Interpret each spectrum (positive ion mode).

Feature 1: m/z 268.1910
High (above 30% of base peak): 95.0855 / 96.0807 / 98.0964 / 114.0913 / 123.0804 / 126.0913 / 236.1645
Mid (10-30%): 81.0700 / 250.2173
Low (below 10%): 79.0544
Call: Composition C15H26NO3+; not identified further. RT = 538 s.
Assigned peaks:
  236.1645 C14H22NO2+ loss of CH4O
  126.0913 C7H12NO+
  123.0804 C8H11O+
  114.0913 C6H12NO+
  98.0964 C6H12N+
  96.0807 C6H10N+
  95.0855 C7H11+
  81.0700 C6H9+
  79.0544 C6H7+

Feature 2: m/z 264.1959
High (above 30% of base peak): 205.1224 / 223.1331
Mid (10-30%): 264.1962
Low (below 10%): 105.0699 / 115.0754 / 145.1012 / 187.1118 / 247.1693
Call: Composition C16H26NO2+; not identified further. RT = 541 s.
Assigned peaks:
  264.1962 precursor
  205.1224 C13H17O2+ loss of C3H9N
  145.1012 C11H13+
  105.0699 C8H9+

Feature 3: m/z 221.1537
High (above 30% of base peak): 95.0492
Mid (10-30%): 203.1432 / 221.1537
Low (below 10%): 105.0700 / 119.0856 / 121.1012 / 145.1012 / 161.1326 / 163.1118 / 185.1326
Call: Composition C14H21O2+; not identified further. RT = 542 s.
Assigned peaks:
  221.1537 precursor
  203.1432 C14H19O+ loss of H2O
  185.1326 C14H17+ loss of 2 H2O
  163.1118 C11H15O+ loss of C3H6O
  161.1326 C12H17+ loss of C2H4O2
  145.1012 C11H13+ loss of C3H8O2
  121.1012 C9H13+
  119.0856 C9H11+
  105.0700 C8H9+
  95.0492 C6H7O+

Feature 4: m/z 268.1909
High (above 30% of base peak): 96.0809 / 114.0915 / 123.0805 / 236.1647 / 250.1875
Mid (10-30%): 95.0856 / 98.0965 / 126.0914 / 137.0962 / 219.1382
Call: Composition C15H26NO3+; not identified further. RT = 545 s.
Assigned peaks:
  236.1647 C14H22NO2+ loss of CH4O
  219.1382 C14H19O2+ loss of CH7NO
  137.0962 C9H13O+
  126.0914 C7H12NO+
  123.0805 C8H11O+
  114.0915 C6H12NO+
  98.0965 C6H12N+
  96.0809 C6H10N+
  95.0856 C7H11+

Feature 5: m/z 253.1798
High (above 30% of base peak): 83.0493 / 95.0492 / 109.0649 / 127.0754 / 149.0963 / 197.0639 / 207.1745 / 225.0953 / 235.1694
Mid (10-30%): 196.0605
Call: Composition C15H25O3+; not identified further. RT = 547 s.
Assigned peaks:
  235.1694 C15H23O2+ loss of H2O
  207.1745 C14H23O+ loss of CH2O2
  149.0963 C10H13O+
  127.0754 C7H11O2+
  109.0649 C7H9O+
  95.0492 C6H7O+
  83.0493 C5H7O+

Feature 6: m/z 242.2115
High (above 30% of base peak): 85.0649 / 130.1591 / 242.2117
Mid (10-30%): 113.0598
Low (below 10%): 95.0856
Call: Likely formula C14H27NO2 ([M+H]+, ion C14H28NO2+). RT = 549 s.
Assigned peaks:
  242.2117 precursor
  130.1591 C8H20N+
  113.0598 C6H9O2+
  85.0649 C5H9O+

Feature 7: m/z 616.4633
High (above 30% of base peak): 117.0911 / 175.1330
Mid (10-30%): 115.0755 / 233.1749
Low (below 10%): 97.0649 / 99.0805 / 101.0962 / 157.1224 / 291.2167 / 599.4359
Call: PPG (10), CC(O)COC(C)COC(C)COC(C)COC(C)COC(C)COC(C)COC(C)COC(C)COC(C)CO or a close isomer (C30H62O11, [M+NH4]+). Likely class: Organooxygen compounds. RT = 550 s.
Assigned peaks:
  291.2167 C15H31O5+
  233.1749 C12H25O4+
  175.1330 C9H19O3+
  117.0911 C6H13O2+
  115.0755 C6H11O2+
  101.0962 C6H13O+
  99.0805 C6H11O+
Ranked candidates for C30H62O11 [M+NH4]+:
  PPG (10), CC(O)COC(C)COC(C)COC(C)COC(C)COC(C)COC(C)COC(C)COC(C)COC(C)CO: 0.48
  CC(O)COC(C)COC(C)COC(C)COC(C)COCC(C)OCC(C)OCC(C)OCC(C)OCC(C)O: 0.10
  other: 0.42

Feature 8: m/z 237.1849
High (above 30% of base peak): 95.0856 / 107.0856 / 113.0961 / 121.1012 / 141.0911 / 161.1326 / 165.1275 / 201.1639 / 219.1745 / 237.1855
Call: Composition C15H25O2+; not identified further. RT = 552 s.
Assigned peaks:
  237.1855 precursor
  219.1745 C15H23O+ loss of H2O
  201.1639 C15H21+ loss of 2 H2O
  165.1275 C11H17O+ loss of C4H8O
  161.1326 C12H17+ loss of C3H8O2
  141.0911 C8H13O2+ loss of C7H12
  121.1012 C9H13+
  113.0961 C7H13O+
  107.0856 C8H11+
  95.0856 C7H11+

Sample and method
Source given for the study: environmental samples
Mass spectrometer: Q Exactive
Study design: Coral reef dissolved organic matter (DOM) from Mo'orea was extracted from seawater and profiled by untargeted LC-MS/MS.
Method: Q Exactive LC-MS/MS, PPL extract
Setting: coral reef, Mo'orea
Material: seawater DOM (PPL extract)
Data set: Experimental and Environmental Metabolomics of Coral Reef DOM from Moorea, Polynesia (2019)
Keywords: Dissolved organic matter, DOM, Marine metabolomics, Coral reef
